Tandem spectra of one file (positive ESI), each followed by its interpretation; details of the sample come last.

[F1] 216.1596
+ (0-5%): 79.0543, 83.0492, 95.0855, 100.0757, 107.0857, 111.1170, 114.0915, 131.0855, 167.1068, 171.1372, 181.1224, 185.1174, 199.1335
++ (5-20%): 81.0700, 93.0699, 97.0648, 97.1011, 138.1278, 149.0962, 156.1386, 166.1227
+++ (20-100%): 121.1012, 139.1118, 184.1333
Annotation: Likely formula C11H21NO3 ([M+H]+, ion C11H22NO3+). (p = 1.00). Eluted at 396 s.
Peak assignments: 81.0700 C6H9+; 93.0699 C7H9+; 95.0855 C7H11+; 97.0648 C6H9O+; 97.1011 C7H13+; 107.0857 C8H11+; 111.1170 C8H15+; 121.1012 C9H13+ loss of C2H9NO3; 131.0855 C10H11+ loss of CH11NO3; 138.1278 C9H16N+ loss of C2H6O3; 139.1118 C9H15O+ loss of C2H7NO2; 149.0962 C10H13O+ loss of CH9NO2; 156.1386 C9H18NO+ loss of C2H4O2; 166.1227 C10H16NO+ loss of CH6O2; 184.1333 C10H18NO2+ loss of CH4O

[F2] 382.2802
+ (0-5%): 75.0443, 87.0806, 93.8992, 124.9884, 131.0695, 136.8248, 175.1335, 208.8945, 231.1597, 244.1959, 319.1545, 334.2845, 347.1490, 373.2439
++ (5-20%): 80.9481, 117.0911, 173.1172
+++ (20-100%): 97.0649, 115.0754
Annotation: Likely formula C18H36O7 ([M+NH4]+, ion C18H40NO7+). Class: Organooxygen compounds. (p = 0.98). Eluted at 397 s.
Peak assignments: 97.0649 C6H9O+; 115.0754 C6H11O2+; 117.0911 C6H13O2+; 173.1172 C9H17O3+; 175.1335 C9H19O3+
Structure candidates for C18H36O7 [M+NH4]+, most likely first: CC(O)COC(C)COC(C)COC(C)COC(C)COCC1CO1 (in silico) (0.07); CC(O)COC(C)COCC(C)OCC(C)OCC1COC(C)(C)O1 (0.04); CC(=O)COCC(C)OCC(C)OCC(C)OCC(C)OCC(C)O (in silico) (0.03); none of these (0.86)

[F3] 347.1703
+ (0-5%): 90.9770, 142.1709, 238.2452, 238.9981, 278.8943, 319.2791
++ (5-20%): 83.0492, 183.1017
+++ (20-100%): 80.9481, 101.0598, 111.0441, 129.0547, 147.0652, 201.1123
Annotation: Likely formula C16H26O8 ([M+H]+, ion C16H27O8+). (p = 0.92). Eluted at 398 s.
Peak assignments: 83.0492 C5H7O+; 101.0598 C5H9O2+; 111.0441 C6H7O2+; 129.0547 C6H9O3+; 147.0652 C6H11O4+; 183.1017 C10H15O3+; 201.1123 C10H17O4+
Structure candidates for C16H26O8 [M+H]+, most likely first: 6-[4-(5-carboxypentanoyloxy)butoxy]-6-oxohexanoic acid, O=C(O)CCCCC(=O)OCCCCOC(=O)CCCCC(=O)O (0.42); 6-[3-(5-carboxypentanoyloxy)butoxy]-6-oxohexanoic acid, CC(CCOC(=O)CCCCC(=O)O)OC(=O)CCCCC(=O)O (0.15); CC(COC(=O)CCCCC(=O)O)COC(=O)CCCCC(=O)O (0.05); none of these (0.38)

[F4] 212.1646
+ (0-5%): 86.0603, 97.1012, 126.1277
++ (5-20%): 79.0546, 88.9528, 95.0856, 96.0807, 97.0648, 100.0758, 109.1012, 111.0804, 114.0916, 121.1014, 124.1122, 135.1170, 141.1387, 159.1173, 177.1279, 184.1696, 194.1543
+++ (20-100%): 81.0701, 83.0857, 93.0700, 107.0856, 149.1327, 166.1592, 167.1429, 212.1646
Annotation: The ion is C12H22NO2+. (p = 1.00). Eluted at 399 s.
Peak assignments: 79.0546 C6H7+; 81.0701 C6H9+; 83.0857 C6H11+; 86.0603 C4H8NO+; 93.0700 C7H9+; 95.0856 C7H11+; 96.0807 C6H10N+; 97.0648 C6H9O+; 97.1012 C7H13+; 100.0758 C5H10NO+; 107.0856 C8H11+; 109.1012 C8H13+; 111.0804 C7H11O+; 114.0916 C6H12NO+ loss of C6H10O; 121.1014 C9H13+ loss of C3H9NO2; 124.1122 C8H14N+ loss of C4H8O2; 126.1277 C8H16N+ loss of C4H6O2; 135.1170 C10H15+ loss of C2H7NO2; 149.1327 C11H17+ loss of CH5NO2; 159.1173 C12H15+ loss of 2 H2O + NH3; 166.1592 C11H20N+ loss of CH2O2; 167.1429 C11H19O+ loss of CH3NO; 177.1279 C12H17O+ loss of H2O + NH3; 184.1696 C11H22NO+ loss of CO; 194.1543 C12H20NO+ loss of H2O; 212.1646 C12H22NO2+ precursor

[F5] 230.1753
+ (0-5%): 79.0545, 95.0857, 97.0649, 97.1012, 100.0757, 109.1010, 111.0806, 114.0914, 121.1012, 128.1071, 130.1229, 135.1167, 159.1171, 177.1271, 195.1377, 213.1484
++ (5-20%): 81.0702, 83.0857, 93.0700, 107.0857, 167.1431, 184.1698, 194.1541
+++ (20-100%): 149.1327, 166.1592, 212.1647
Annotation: Likely formula C12H23NO3 ([M+H]+, ion C12H24NO3+). Class: Fatty Acyls. (p = 0.98). Eluted at 399 s.
Peak assignments: 81.0702 C6H9+; 83.0857 C6H11+; 93.0700 C7H9+; 107.0857 C8H11+; 121.1012 C9H13+; 149.1327 C11H17+ loss of CH7NO3; 166.1592 C11H20N+ loss of CH2O2 + H2O; 167.1431 C11H19O+ loss of CH5NO2; 184.1698 C11H22NO+ loss of CH2O2; 194.1541 C12H20NO+ loss of 2 H2O; 212.1647 C12H22NO2+ loss of H2O
Structure candidates for C12H23NO3 [M+H]+, most likely first: 12-amino-12-oxododecanoic acid, NC(=O)CCCCCCCCCCC(=O)O (in silico) (0.21); none of these (0.79)

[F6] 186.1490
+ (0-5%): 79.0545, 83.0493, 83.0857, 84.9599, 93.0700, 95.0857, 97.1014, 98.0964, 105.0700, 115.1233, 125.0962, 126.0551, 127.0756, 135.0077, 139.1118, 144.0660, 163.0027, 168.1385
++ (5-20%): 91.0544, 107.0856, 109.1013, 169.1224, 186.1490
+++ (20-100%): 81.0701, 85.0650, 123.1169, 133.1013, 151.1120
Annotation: The ion is C10H20NO2+. (p = 1.00). Eluted at 410 s.
Peak assignments: 79.0545 C6H7+; 81.0701 C6H9+; 83.0857 C6H11+; 85.0650 C5H9O+; 91.0544 C7H7+ loss of C3H13NO2; 105.0700 C8H9+ loss of C2H11NO2; 107.0856 C8H11+ loss of C2H9NO2; 109.1013 C8H13+ loss of C2H7NO2; 123.1169 C9H15+ loss of CH5NO2; 133.1013 C10H13+ loss of 2 H2O + NH3; 151.1120 C10H15O+ loss of H2O + NH3; 169.1224 C10H17O2+ loss of NH3; 186.1490 C10H20NO2+ precursor

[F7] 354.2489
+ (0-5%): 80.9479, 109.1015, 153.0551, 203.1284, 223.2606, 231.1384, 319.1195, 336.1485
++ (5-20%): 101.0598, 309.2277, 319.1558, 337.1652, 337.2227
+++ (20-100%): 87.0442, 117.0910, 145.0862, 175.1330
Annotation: Likely formula C16H32O7 ([M+NH4]+, ion C16H36NO7+). (p = 0.94). Eluted at 418 s.
Peak assignments: 87.0442 C4H7O2+; 101.0598 C5H9O2+; 117.0910 C6H13O2+; 145.0862 C7H13O3+; 175.1330 C9H19O3+; 309.2277 C15H33O6+ loss of CH3NO; 337.2227 C16H33O7+ loss of NH3
Structure candidates for C16H32O7 [M+NH4]+, most likely first: CC(O)COC(C)COC(C)COC(C)COC(C)COC=O (in silico) (0.14); none of these (0.86)

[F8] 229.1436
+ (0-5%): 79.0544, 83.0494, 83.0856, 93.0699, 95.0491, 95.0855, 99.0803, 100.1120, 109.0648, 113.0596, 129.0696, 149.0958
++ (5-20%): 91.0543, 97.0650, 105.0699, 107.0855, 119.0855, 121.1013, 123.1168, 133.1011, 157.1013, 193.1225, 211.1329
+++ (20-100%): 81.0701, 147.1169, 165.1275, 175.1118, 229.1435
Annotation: Tentative: FA 12:2;O2 (C12H20O4, [M+H]+). Eluted at 419 s.
Peak assignments: 79.0544 C6H7+; 81.0701 C6H9+; 83.0494 C5H7O+; 83.0856 C6H11+; 91.0543 C7H7+; 93.0699 C7H9+; 95.0491 C6H7O+; 95.0855 C7H11+; 97.0650 C6H9O+; 99.0803 C6H11O+; 105.0699 C8H9+; 107.0855 C8H11+; 109.0648 C7H9O+; 113.0596 C6H9O2+; 119.0855 C9H11+; 121.1013 C9H13+; 123.1168 C9H15+; 129.0696 C10H9+; 133.1011 C10H13+ loss of C2H8O4; 147.1169 C11H15+ loss of CH6O4; 157.1013 C12H13+ loss of H8O4; 165.1275 C11H17O+ loss of CH2O2 + H2O; 175.1118 C12H15O+ loss of 3 H2O; 193.1225 C12H17O2+ loss of 2 H2O; 229.1435 C12H21O4+ precursor

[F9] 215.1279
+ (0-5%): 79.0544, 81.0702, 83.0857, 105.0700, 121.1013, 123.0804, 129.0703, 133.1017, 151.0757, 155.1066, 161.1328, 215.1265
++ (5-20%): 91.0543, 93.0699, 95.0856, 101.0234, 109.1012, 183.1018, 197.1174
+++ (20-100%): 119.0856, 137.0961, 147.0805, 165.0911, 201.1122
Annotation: Likely formula C11H18O4 ([M+H]+, ion C11H19O4+). (p = 0.99). Eluted at 420 s.
Peak assignments: 91.0543 C7H7+; 93.0699 C7H9+; 95.0856 C7H11+; 101.0234 C4H5O3+; 109.1012 C8H13+; 119.0856 C9H11+ loss of C2H8O4; 123.0804 C8H11O+ loss of C3H8O3; 137.0961 C9H13O+ loss of C2H6O3; 147.0805 C10H11O+ loss of CH8O3; 165.0911 C10H13O2+ loss of CH6O2; 183.1018 C10H15O3+ loss of CH4O; 197.1174 C11H17O3+ loss of H2O; 201.1122 C10H17O4+ loss of CH2; 215.1265 C11H19O4+ precursor
Structure candidates for C11H18O4 [M+H]+, most likely first: 3-cyclohexyl-4-methoxy-4-oxobutanoic acid, COC(=O)C(CC(=O)O)C1CCCCC1 (0.08); 2-(cyclohexylmethyl)-3-methoxy-3-oxopropanoic acid, COC(=O)C(CC1CCCCC1)C(=O)O (0.04); none of these (0.88)

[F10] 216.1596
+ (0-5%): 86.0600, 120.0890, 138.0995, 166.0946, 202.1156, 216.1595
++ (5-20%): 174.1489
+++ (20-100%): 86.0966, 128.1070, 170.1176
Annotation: [M+H]+ of C11H21NO3: Ethyl 3-(N-butylacetamido)propionate, CCCCN(CCC(=O)OCC)C(C)=O. (p = 0.96). Eluted at 422 s.
Peak assignments: 86.0966 C5H12N+; 128.1070 C7H14NO+ loss of C4H8O2; 170.1176 C9H16NO2+ loss of C2H6O; 174.1489 C9H20NO2+ loss of C2H2O; 216.1595 C11H22NO3+ precursor
Structure candidates for C11H21NO3 [M+H]+, most likely first: Ethyl 3-(N-butylacetamido)propionate, CCCCN(CCC(=O)OCC)C(C)=O (0.96); none of these (0.04)

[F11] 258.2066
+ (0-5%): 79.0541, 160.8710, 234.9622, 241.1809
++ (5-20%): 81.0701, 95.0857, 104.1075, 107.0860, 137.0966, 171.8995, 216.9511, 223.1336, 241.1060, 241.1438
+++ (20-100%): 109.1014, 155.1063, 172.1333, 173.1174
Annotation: The ion is C14H28NO3+. (p = 0.99). Eluted at 432 s.
Peak assignments: 79.0541 C6H7+; 81.0701 C6H9+; 95.0857 C7H11+; 104.1075 C5H14NO+; 107.0860 C8H11+; 109.1014 C8H13+; 137.0966 C9H13O+; 155.1063 C9H15O2+; 172.1333 C9H18NO2+ loss of C5H10O; 173.1174 C9H17O3+ loss of C5H11N; 241.1809 C14H25O3+ loss of NH3

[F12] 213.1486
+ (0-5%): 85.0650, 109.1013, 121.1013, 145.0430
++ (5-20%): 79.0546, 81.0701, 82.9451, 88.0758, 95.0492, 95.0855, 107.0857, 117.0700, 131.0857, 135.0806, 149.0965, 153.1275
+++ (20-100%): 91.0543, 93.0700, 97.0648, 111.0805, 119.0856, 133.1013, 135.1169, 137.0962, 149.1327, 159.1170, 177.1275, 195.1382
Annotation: Likely formula C12H20O3 ([M+H]+, ion C12H21O3+). (p = 0.88). Eluted at 433 s.
Peak assignments: 79.0546 C6H7+; 81.0701 C6H9+; 85.0650 C5H9O+; 91.0543 C7H7+; 93.0700 C7H9+; 95.0492 C6H7O+; 95.0855 C7H11+; 97.0648 C6H9O+; 107.0857 C8H11+; 109.1013 C8H13+; 111.0805 C7H11O+; 117.0700 C9H9+ loss of C3H12O3; 119.0856 C9H11+ loss of C3H10O3; 131.0857 C10H11+ loss of C2H10O3; 133.1013 C10H13+ loss of C2H8O3; 135.0806 C9H11O+ loss of C3H10O2; 135.1169 C10H15+ loss of C2H6O3; 137.0962 C9H13O+ loss of C3H8O2; 149.0965 C10H13O+ loss of C2H8O2; 149.1327 C11H17+ loss of CH2O2 + H2O; 153.1275 C10H17O+ loss of C2H4O2; 159.1170 C12H15+ loss of 3 H2O; 177.1275 C12H17O+ loss of 2 H2O; 195.1382 C12H19O2+ loss of H2O

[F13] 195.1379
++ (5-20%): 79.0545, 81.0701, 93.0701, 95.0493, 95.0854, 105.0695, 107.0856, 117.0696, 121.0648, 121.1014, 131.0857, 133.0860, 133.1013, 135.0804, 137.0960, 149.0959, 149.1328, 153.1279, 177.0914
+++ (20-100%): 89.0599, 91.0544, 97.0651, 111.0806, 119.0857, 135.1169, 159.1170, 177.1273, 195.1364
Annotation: The ion is C12H19O2+. (p = 1.00). Eluted at 435 s.
Peak assignments: 79.0545 C6H7+; 81.0701 C6H9+; 91.0544 C7H7+; 93.0701 C7H9+; 95.0493 C6H7O+; 95.0854 C7H11+; 97.0651 C6H9O+ loss of C6H10O; 105.0695 C8H9+ loss of C4H10O2; 107.0856 C8H11+ loss of C4H8O2; 111.0806 C7H11O+ loss of C5H8O; 117.0696 C9H9+ loss of C3H10O2; 119.0857 C9H11+ loss of C3H8O2; 121.0648 C8H9O+ loss of C4H10O; 121.1014 C9H13+ loss of C3H6O2; 131.0857 C10H11+ loss of C2H8O2; 133.1013 C10H13+ loss of C2H6O2; 135.0804 C9H11O+ loss of C3H8O; 135.1169 C10H15+ loss of C2H4O2; 137.0960 C9H13O+ loss of C3H6O; 149.0959 C10H13O+ loss of C2H6O; 149.1328 C11H17+ loss of CH2O2; 153.1279 C10H17O+ loss of C2H2O; 159.1170 C12H15+ loss of 2 H2O; 177.1273 C12H17O+ loss of H2O; 195.1364 C12H19O2+ precursor

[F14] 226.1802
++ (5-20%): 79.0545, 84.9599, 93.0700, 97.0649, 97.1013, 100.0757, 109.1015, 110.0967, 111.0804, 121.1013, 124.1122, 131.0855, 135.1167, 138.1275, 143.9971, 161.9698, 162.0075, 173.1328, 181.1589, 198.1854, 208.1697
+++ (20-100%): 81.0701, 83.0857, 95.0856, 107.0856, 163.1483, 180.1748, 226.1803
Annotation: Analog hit: Brassylic acid | O=C(O)CCCCCCCCCCCC(=O)O | [M+H-H2O]+ | delta -0.9840 | +HN -O. That gives C13H24NO2+. Treat the relationship as a lead only. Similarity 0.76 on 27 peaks. Eluted at 445 s.
Peak assignments: 79.0545 C6H7+; 81.0701 C6H9+; 83.0857 C6H11+; 93.0700 C7H9+; 95.0856 C7H11+; 97.0649 C6H9O+; 97.1013 C7H13+; 100.0757 C5H10NO+; 107.0856 C8H11+; 109.1015 C8H13+; 110.0967 C7H12N+; 111.0804 C7H11O+; 121.1013 C9H13+; 124.1122 C8H14N+; 131.0855 C10H11+ loss of C3H13NO2; 135.1167 C10H15+ loss of C3H9NO2; 138.1275 C9H16N+ loss of C4H8O2; 163.1483 C12H19+ loss of CH5NO2; 173.1328 C13H17+ loss of 2 H2O + NH3; 180.1748 C12H22N+ loss of CH2O2; 181.1589 C12H21O+ loss of CH3NO; 208.1697 C13H22NO+ loss of H2O; 226.1803 C13H24NO2+ precursor

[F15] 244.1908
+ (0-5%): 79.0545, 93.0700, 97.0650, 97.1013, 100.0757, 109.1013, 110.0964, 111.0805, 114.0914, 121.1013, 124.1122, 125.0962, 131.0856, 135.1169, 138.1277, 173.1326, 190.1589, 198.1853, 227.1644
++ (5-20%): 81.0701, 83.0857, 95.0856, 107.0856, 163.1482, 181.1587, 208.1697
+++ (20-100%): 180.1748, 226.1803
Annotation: Likely formula C13H25NO3 ([M+H]+, ion C13H26NO3+). (p = 0.99). Eluted at 445 s.
Peak assignments: 81.0701 C6H9+; 83.0857 C6H11+; 95.0856 C7H11+; 97.1013 C7H13+; 107.0856 C8H11+; 121.1013 C9H13+; 163.1482 C12H19+ loss of CH7NO3; 173.1326 C13H17+ loss of H9NO3; 180.1748 C12H22N+ loss of CH2O2 + H2O; 181.1587 C12H21O+ loss of CH5NO2; 198.1853 C12H24NO+ loss of CH2O2; 208.1697 C13H22NO+ loss of 2 H2O; 226.1803 C13H24NO2+ loss of H2O
Structure candidates for C13H25NO3 [M+H]+, most likely first: 13-amino-13-oxotridecanoic acid, NC(=O)CCCCCCCCCCCC(=O)O (in silico) (0.21); none of these (0.79)

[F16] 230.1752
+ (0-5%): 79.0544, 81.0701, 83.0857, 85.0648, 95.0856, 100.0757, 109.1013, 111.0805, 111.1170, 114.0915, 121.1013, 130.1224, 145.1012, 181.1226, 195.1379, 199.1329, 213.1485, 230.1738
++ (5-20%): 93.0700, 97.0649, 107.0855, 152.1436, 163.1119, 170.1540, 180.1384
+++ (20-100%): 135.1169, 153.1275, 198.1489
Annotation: Likely formula C12H23NO3 ([M+H]+, ion C12H24NO3+). (p = 1.00). Eluted at 450 s.
Peak assignments: 81.0701 C6H9+; 93.0700 C7H9+; 97.0649 C6H9O+; 107.0855 C8H11+; 135.1169 C10H15+ loss of C2H9NO3; 152.1436 C10H18N+ loss of C2H6O3; 153.1275 C10H17O+ loss of C2H7NO2; 163.1119 C11H15O+ loss of CH9NO2; 170.1540 C10H20NO+ loss of C2H4O2; 180.1384 C11H18NO+ loss of CH6O2; 198.1489 C11H20NO2+ loss of CH4O; 230.1738 C12H24NO3+ precursor

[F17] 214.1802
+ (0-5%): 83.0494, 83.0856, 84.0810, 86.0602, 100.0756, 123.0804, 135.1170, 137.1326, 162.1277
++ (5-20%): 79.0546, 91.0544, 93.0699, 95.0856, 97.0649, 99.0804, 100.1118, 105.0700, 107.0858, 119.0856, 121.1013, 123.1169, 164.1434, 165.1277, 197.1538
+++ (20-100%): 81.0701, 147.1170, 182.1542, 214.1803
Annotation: The ion is C12H24NO2+. (p = 1.00). Eluted at 464 s.
Peak assignments: 79.0546 C6H7+; 81.0701 C6H9+; 83.0494 C5H7O+; 83.0856 C6H11+; 84.0810 C5H10N+; 86.0602 C4H8NO+; 91.0544 C7H7+; 93.0699 C7H9+; 95.0856 C7H11+; 97.0649 C6H9O+; 99.0804 C6H11O+; 100.0756 C5H10NO+; 100.1118 C6H14N+; 105.0700 C8H9+; 107.0858 C8H11+; 119.0856 C9H11+ loss of C3H13NO2; 121.1013 C9H13+ loss of C3H11NO2; 123.1169 C9H15+ loss of C3H9NO2; 135.1170 C10H15+ loss of C2H9NO2; 137.1326 C10H17+ loss of C2H7NO2; 147.1170 C11H15+ loss of CH9NO2; 162.1277 C11H16N+ loss of CH8O2; 164.1434 C11H18N+ loss of CH6O2; 165.1277 C11H17O+ loss of CH7NO; 182.1542 C11H20NO+ loss of CH4O; 197.1538 C12H21O2+ loss of NH3; 214.1803 C12H24NO2+ precursor

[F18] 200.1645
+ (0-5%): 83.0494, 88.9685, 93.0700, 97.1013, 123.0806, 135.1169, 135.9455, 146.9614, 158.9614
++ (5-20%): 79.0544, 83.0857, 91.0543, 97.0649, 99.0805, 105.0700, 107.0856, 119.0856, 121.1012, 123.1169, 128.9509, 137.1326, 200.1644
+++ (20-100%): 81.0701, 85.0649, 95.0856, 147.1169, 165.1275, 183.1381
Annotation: The ion is C11H22NO2+. (p = 0.96). Eluted at 464 s.
Peak assignments: 79.0544 C6H7+; 81.0701 C6H9+; 83.0857 C6H11+; 85.0649 C5H9O+; 91.0543 C7H7+; 93.0700 C7H9+; 95.0856 C7H11+; 97.0649 C6H9O+; 99.0805 C6H11O+; 105.0700 C8H9+ loss of C3H13NO2; 107.0856 C8H11+ loss of C3H11NO2; 119.0856 C9H11+ loss of C2H11NO2; 121.1012 C9H13+ loss of C2H9NO2; 123.1169 C9H15+ loss of C2H7NO2; 137.1326 C10H17+ loss of CH5NO2; 147.1169 C11H15+ loss of 2 H2O + NH3; 165.1275 C11H17O+ loss of H2O + NH3; 183.1381 C11H19O2+ loss of NH3; 200.1644 C11H22NO2+ precursor

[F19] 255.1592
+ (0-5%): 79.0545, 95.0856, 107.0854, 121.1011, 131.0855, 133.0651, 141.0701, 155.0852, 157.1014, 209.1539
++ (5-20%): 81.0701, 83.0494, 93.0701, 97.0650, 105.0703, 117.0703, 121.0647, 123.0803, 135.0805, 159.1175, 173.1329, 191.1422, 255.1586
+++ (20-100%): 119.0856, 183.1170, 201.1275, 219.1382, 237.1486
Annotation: The ion is C14H23O4+. (p = 1.00). Eluted at 468 s.
Peak assignments: 79.0545 C6H7+; 81.0701 C6H9+; 83.0494 C5H7O+; 93.0701 C7H9+; 95.0856 C7H11+; 97.0650 C6H9O+; 105.0703 C8H9+; 107.0854 C8H11+; 117.0703 C9H9+; 119.0856 C9H11+; 121.0647 C8H9O+; 123.0803 C8H11O+; 131.0855 C10H11+; 133.0651 C9H9O+; 135.0805 C9H11O+; 155.0852 C12H11+; 159.1175 C12H15+ loss of C2H8O4; 173.1329 C13H17+ loss of CH6O4; 183.1170 C14H15+ loss of H8O4; 201.1275 C14H17O+ loss of 3 H2O; 209.1539 C13H21O2+ loss of CH2O2; 219.1382 C14H19O2+ loss of 2 H2O; 237.1486 C14H21O3+ loss of H2O; 255.1586 C14H23O4+ precursor

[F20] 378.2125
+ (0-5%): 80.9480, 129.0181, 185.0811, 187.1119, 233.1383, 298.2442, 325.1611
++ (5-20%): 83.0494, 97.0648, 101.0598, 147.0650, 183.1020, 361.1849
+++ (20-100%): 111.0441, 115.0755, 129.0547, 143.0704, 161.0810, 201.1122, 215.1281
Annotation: Likely formula C17H28O8 ([M+NH4]+, ion C17H32NO8+). Class: Carboxylic acids and derivatives. (p = 1.00). Eluted at 483 s.
Peak assignments: 83.0494 C5H7O+; 97.0648 C6H9O+; 101.0598 C5H9O2+; 111.0441 C6H7O2+; 115.0755 C6H11O2+; 129.0547 C6H9O3+; 143.0704 C7H11O3+; 147.0650 C6H11O4+; 161.0810 C7H13O4+; 183.1020 C10H15O3+; 201.1122 C10H17O4+; 215.1281 C11H19O4+
Structure candidates for C17H28O8 [M+NH4]+, most likely first: COC(=O)CCCCC(=O)OCCCCOC(=O)CCCCC(=O)O (in silico) (0.07); O=C(O)CCCCCC(=O)OCCCCOC(=O)CCCCC(=O)O (in silico) (0.04); none of these (0.89)

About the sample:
Source given for the study: environmental samples
Mass spectrometer: Q Exactive
Study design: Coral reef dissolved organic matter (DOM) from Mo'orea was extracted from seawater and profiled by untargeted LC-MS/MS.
Material: seawater DOM (PPL extract)
Method: Q Exactive LC-MS/MS, PPL extract
Setting: coral reef, Mo'orea
Data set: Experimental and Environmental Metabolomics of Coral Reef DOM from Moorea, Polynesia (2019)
